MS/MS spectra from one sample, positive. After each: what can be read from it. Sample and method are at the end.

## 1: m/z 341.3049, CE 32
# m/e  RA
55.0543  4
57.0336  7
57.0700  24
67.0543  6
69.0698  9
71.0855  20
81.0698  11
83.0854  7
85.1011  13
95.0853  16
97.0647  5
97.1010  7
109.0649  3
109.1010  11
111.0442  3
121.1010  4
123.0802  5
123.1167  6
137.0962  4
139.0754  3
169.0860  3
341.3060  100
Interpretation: The ion is C21H41O3+. May be an in-source fragment. (p = 1.00). It comes off at 898 s.

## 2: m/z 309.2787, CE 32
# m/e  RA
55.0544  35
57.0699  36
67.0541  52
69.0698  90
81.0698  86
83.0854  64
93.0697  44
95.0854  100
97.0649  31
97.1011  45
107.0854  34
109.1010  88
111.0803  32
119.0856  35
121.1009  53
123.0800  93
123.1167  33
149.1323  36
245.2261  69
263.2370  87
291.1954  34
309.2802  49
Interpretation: The ion is C20H37O2+. Likely class: Fatty Acyls. (p = 1.00). It comes off at 898 s.

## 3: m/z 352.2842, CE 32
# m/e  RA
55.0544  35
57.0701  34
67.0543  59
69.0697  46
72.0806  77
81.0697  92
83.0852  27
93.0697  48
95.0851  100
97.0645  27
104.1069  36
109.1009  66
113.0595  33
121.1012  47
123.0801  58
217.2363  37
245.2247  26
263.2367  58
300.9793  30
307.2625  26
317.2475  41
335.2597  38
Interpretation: The ion is C21H38NO3+. (p = 0.99). It comes off at 899 s.

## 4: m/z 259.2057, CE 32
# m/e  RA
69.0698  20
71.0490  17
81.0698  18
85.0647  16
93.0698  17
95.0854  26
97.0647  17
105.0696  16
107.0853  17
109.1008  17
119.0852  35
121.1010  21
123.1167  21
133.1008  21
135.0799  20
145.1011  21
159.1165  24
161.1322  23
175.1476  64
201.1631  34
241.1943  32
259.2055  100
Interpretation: The ion is C18H27O+. (p = 1.00). It comes off at 900 s.

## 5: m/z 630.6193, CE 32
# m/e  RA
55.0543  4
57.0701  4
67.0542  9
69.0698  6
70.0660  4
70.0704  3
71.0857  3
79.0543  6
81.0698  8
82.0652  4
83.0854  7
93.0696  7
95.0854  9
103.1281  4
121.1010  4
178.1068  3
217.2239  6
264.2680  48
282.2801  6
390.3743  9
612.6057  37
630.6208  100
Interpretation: [M+H-H2O]+ of Cer 18:1;O2/24:1, C42H81NO3 (rule-based lipid annotation). Double-bond positions are not determined. It comes off at 900 s.

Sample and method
Organism: Mus musculus
Mass spectrometer: Thermo Q Exactive HF hybrid Orbitrap
Medium: standard chow diet
Material: liver
Dataset: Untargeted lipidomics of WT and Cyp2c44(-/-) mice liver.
